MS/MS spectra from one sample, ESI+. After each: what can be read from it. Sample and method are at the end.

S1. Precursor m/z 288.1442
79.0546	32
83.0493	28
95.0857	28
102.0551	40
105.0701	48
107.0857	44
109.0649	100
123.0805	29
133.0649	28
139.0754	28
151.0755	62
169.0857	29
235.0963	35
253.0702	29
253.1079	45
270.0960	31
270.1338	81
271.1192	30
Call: Fragment formulas: 270.1338 C13H20NO5+, 109.0649 C7H9O+. Composition C13H22NO6+; not identified further. (p = 0.98). Eluted at 169 s.

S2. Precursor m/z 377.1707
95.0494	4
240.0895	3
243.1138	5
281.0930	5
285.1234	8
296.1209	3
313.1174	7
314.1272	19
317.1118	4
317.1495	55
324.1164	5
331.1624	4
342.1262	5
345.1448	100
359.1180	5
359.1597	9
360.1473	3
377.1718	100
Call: Assigned ions: 359.1597 C19H23N2O5+, 345.1448 C18H21N2O5+, 317.1495 C17H21N2O4+, 285.1234 C16H17N2O3+, 281.0930 C16H13N2O3+, 243.1138 C14H15N2O2+. C19H25N2O6+; most likely C19H24N2O6 as [M+H]+. No structure assigned. (p = 0.94). Eluted at 242 s.

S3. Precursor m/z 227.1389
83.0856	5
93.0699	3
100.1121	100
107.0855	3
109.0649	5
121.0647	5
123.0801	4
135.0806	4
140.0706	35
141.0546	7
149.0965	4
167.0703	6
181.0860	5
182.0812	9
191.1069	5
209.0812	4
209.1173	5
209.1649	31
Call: Fragments: 182.0812 C9H12NO3+, 181.0860 C10H13O3+, 167.0703 C9H11O3+, 141.0546 C7H9O3+, 140.0706 C7H10NO2+, 100.1121 C6H14N+. Composition C11H19N2O3+; not identified further. (p = 0.99). Eluted at 233 s.

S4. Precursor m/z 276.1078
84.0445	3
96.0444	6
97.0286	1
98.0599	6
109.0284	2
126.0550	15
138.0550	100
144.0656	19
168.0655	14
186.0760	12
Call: Fragment formulas: 168.0655 C8H10NO3+, 144.0656 C6H10NO3+, 138.0550 C7H8NO2+, 126.0550 C6H8NO2+. Composition C11H18NO7+; not identified further. (p = 1.00). Eluted at 91 s.

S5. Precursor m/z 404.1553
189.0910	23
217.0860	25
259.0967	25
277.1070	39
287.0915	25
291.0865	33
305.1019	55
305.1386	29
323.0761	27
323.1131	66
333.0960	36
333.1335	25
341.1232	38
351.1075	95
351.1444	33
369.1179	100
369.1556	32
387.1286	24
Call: Fragments: 369.1179 C17H21O9+, 351.1075 C17H19O8+, 341.1232 C16H21O8+, 323.1131 C16H19O7+, 305.1019 C16H17O6+, 277.1070 C15H17O5+. C17H26NO10+; most likely C17H22O10 as [M+NH4]+. No structure assigned. (p = 0.97). Eluted at 200 s.

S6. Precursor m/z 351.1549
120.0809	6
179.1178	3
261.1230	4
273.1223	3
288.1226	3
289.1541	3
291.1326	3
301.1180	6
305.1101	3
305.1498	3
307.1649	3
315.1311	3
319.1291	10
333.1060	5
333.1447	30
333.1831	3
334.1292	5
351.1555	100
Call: Assigned ions: 333.1447 C17H21N2O5+, 319.1291 C16H19N2O5+, 120.0809 C8H10N+. Composition C17H23N2O6+; not identified further. (p = 0.99). Eluted at 200 s.

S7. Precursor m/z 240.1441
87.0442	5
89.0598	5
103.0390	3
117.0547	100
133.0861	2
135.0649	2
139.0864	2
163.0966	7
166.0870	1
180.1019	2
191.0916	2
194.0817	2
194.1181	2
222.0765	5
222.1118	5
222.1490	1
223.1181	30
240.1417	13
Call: Main product ions: 223.1181 C9H19O6+, 117.0547 C5H9O3+. Composition C9H22NO6+; not identified further. Likely class: Carboxylic acids and derivatives. (p = 1.00). Eluted at 178 s.

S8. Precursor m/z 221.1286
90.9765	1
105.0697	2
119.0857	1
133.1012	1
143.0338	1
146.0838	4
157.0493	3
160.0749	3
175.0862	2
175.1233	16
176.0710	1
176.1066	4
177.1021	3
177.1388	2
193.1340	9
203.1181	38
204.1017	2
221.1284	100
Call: Fragment formulas: 203.1181 C12H15N2O+, 193.1340 C11H17N2O+, 177.1021 C10H13N2O+, 176.1066 C11H14NO+, 175.1233 C11H15N2+, 160.0749 C10H10NO+. C12H17N2O2+; most likely C12H16N2O2 as [M+H]+. No structure assigned. (p = 0.73). Eluted at 146 s.

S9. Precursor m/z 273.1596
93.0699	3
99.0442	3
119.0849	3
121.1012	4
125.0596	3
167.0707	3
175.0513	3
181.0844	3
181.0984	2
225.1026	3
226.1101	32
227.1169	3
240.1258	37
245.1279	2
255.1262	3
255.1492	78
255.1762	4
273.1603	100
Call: Main product ions: 255.1492 C16H19N2O+, 225.1026 C14H13N2O+, 121.1012 C9H13+. C16H21N2O2+; most likely C16H20N2O2 as [M+H]+. No structure assigned. (p = 0.92). Eluted at 195 s.

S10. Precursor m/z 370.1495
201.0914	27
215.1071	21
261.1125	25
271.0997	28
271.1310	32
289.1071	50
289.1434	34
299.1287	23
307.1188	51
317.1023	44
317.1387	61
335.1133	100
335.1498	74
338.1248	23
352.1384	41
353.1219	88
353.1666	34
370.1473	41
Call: Fragments: 335.1133 C17H19O7+, 307.1188 C16H19O6+, 289.1071 C16H17O5+. Composition C17H24NO8+; not identified further. (p = 0.99). Eluted at 238 s.

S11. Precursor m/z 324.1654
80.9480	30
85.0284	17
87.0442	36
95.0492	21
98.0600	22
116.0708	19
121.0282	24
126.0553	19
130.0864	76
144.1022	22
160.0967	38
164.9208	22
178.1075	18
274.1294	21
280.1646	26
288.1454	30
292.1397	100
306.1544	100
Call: Main product ions: 306.1544 C13H24NO7+, 292.1397 C12H22NO7+, 288.1454 C13H22NO6+, 160.0967 C7H14NO3+, 130.0864 C6H12NO2+, 87.0442 C4H7O2+. Composition C13H26NO8+; not identified further. (p = 1.00). Eluted at 42 s.

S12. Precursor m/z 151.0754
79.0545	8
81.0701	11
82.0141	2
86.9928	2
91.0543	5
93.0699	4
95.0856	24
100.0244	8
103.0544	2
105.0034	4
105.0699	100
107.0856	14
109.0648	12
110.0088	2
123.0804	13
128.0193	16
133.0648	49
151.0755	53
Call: Fragments: 133.0648 C9H9O+, 107.0856 C8H11+, 105.0699 C8H9+, 95.0856 C7H11+. Composition C9H11O2+; not identified further. (p = 1.00). Eluted at 180 s.

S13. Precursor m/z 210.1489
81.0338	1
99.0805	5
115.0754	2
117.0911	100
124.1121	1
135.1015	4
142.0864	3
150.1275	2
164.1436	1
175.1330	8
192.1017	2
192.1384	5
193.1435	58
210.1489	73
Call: Fragment formulas: 192.1384 C12H18NO+, 117.0911 C6H13O2+, 99.0805 C6H11O+. Composition C12H20NO2+; not identified further. (p = 0.99). Eluted at 216 s.

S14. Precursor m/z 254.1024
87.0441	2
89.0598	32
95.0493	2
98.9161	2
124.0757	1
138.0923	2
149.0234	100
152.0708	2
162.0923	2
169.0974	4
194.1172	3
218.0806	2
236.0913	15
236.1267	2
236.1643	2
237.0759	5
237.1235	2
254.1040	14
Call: Assigned ions: 237.0759 C12H13O5+, 236.0913 C12H14NO4+, 149.0234 C8H5O3+, 89.0598 C4H9O2+. Composition C12H16NO5+; not identified further. (p = 0.99). Eluted at 75 s.
Structure candidates for C12H12O5 [M+NH4]+, most likely first: O=C1OCCOCCOC(=O)c2ccccc21 0.23; none of these 0.77

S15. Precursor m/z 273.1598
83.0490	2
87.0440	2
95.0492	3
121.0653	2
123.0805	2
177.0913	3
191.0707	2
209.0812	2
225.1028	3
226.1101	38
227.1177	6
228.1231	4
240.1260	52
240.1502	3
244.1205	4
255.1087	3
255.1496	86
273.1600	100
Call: Fragments: 255.1496 C16H19N2O+, 227.1177 C14H15N2O+. C16H21N2O2+; most likely C16H20N2O2 as [M+H]+. No structure assigned. (p = 0.94). Eluted at 160 s.

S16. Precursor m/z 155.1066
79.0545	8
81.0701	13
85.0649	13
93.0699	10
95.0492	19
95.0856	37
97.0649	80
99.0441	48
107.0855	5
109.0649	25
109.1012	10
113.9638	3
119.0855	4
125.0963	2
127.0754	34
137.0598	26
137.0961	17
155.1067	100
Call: Fragments: 127.0754 C7H11O2+, 99.0441 C5H7O2+, 97.0649 C6H9O+, 95.0856 C7H11+. C9H15O2+; most likely C9H14O2 as [M+H]+. No structure assigned. (p = 0.96). Eluted at 177 s.
Structure candidates for C9H14O2 [M+H]+, most likely first: 4-Oxo-2-nonenal, CCCCCC(=O)C=CC=O 0.09; 3Z-Nonen-2,5-dione, CCCCC(=O)C=CC(C)=O 0.06; 5-pentyl-3H-furan-2-one, CCCCCC1=CCC(=O)O1 0.05; (5-butylfuran-2-yl)methanol, CCCCc1ccc(CO)o1 0.03; none of these 0.77

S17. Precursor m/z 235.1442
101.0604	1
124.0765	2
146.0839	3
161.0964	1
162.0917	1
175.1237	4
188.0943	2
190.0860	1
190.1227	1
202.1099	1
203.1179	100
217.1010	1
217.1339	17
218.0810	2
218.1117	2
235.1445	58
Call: Fragments: 217.1339 C13H17N2O+, 203.1179 C12H15N2O+, 175.1237 C11H15N2+. C13H19N2O2+; most likely C13H18N2O2 as [M+H]+. No structure assigned. (p = 0.74). Eluted at 213 s.

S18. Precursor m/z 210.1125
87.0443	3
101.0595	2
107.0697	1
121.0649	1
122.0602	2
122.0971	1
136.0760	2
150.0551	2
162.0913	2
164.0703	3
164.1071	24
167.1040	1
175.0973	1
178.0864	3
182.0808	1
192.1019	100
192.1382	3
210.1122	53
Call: Fragments: 192.1019 C11H14NO2+, 164.1071 C10H14NO+. C11H16NO3+; most likely C11H15NO3 as [M+H]+. No structure assigned. (p = 0.94). Eluted at 148 s.
Structure candidates for C11H15NO3 [M+H]+, most likely first: C=CC1C(O)OC=C2C(=O)N(C)CCC21 0.12; 1-methyl-2-oxo-1-azaspiro[4.5]dec-6-ene-9-carboxylic acid, CN1C(=O)CCC12C=CCC(C(=O)O)C2 0.05; none of these 0.83

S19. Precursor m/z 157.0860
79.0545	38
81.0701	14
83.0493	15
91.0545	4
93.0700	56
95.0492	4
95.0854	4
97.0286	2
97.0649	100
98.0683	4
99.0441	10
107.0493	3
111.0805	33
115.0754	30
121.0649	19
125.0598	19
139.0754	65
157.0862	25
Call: C8H13O3+; most likely C8H12O3 as [M+H]+. No structure assigned. (p = 0.90). Eluted at 175 s.
Structure candidates for C8H12O3 [M+H]+, most likely first: 4-(3-oxobutyl)oxolan-2-one, CC(=O)CCC1COC(=O)C1 0.14; 5-(3-oxobutyl)oxolan-2-one, CC(=O)CCC1CCC(=O)O1 0.07; 5,5-dimethyl-3,3a,6,6a-tetrahydrofuro[3,2-b]furan-2-one, CC1(C)CC2OC(=O)CC2O1 0.06; none of these 0.73

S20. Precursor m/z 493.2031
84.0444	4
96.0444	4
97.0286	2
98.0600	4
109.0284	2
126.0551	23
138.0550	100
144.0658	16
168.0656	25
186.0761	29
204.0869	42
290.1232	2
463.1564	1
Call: Fragments: 204.0869 C8H14NO5+, 186.0761 C8H12NO4+, 138.0550 C7H8NO2+. Composition C20H33N2O12+; not identified further. Likely class: Organooxygen compounds. (p = 1.00). Eluted at 158 s.

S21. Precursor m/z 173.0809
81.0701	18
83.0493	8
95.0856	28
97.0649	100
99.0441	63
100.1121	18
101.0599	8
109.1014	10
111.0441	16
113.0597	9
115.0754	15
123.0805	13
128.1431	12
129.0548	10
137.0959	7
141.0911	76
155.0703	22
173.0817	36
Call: Main product ions: 155.0703 C8H11O3+, 99.0441 C5H7O2+, 97.0649 C6H9O+, 95.0856 C7H11+. Composition C8H13O4+; not identified further. Possibly formed in the source. (p = 1.00). Eluted at 217 s.

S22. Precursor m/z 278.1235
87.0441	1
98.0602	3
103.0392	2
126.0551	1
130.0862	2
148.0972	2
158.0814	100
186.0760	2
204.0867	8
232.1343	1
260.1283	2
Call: Main product ions: 204.0867 C8H14NO5+, 158.0814 C7H12NO3+. C11H20NO7+; most likely C11H19NO7 as [M+H]+. No structure assigned. (p = 0.97). Eluted at 154 s.

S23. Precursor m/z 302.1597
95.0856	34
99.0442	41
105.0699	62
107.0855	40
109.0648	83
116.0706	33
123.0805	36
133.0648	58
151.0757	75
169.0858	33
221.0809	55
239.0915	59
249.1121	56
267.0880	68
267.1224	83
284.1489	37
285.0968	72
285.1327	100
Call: Composition C14H24NO6+; not identified further. (p = 0.99). Eluted at 213 s.

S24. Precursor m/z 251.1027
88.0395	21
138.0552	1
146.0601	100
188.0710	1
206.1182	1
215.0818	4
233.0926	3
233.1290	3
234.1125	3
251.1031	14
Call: Assigned ions: 146.0601 C9H8NO+, 88.0395 C3H6NO2+. Composition C12H15N2O4+; not identified further. (p = 1.00). Eluted at 146 s.

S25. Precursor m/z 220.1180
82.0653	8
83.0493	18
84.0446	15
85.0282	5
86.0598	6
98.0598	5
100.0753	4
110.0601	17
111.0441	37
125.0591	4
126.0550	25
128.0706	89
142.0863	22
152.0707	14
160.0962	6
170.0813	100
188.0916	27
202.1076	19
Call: Assigned ions: 170.0813 C8H12NO3+, 128.0706 C6H10NO2+. C9H18NO5+; most likely C9H17NO5 as [M+H]+. No structure assigned. (p = 0.99). Eluted at 61 s.

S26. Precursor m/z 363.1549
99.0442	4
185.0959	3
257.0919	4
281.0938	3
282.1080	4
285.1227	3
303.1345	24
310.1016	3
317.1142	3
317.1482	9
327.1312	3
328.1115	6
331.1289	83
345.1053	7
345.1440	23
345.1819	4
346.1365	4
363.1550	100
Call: Fragment formulas: 345.1440 C18H21N2O5+, 331.1289 C17H19N2O5+, 303.1345 C16H19N2O4+, 99.0442 C5H7O2+. C18H23N2O6+; most likely C18H22N2O6 as [M+H]+. No structure assigned. (p = 0.92). Eluted at 205 s.

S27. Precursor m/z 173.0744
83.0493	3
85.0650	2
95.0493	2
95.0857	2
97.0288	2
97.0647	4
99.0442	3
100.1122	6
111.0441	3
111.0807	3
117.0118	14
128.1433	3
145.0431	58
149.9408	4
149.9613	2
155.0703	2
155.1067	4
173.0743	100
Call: Fragment formulas: 145.0431 C5H9N2OS+, 117.0118 C3H5N2OS+, 111.0807 C7H11O+, 97.0647 C6H9O+, 83.0493 C5H7O+. C7H13N2OS+; most likely C7H12N2OS as [M+H]+. No structure assigned. (p = 0.91). Eluted at 121 s.

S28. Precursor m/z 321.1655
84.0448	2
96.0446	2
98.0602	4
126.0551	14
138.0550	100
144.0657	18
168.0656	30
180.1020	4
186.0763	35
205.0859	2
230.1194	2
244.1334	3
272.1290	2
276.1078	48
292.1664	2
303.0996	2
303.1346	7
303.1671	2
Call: Peaks explained: 276.1078 C11H18NO7+, 186.0763 C8H12NO4+, 168.0656 C8H10NO3+, 138.0550 C7H8NO2+. Composition C13H25N2O7+; not identified further. (p = 1.00). Eluted at 92 s.

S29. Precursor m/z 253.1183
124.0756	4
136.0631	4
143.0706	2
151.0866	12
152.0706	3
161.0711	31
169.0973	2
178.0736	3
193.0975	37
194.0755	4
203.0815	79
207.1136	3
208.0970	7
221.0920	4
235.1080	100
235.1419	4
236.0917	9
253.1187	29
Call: Assigned ions: 235.1080 C12H15N2O3+, 203.0815 C11H11N2O2+, 193.0975 C10H13N2O2+. C12H17N2O4+; most likely C12H16N2O4 as [M+H]+. No structure assigned. (p = 0.96). Eluted at 152 s.

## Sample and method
Source given for the study: environmental samples
Instrument: Q Exactive
Sample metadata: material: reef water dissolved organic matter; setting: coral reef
Study: Moorea2021 Diel PearlJam Recharge
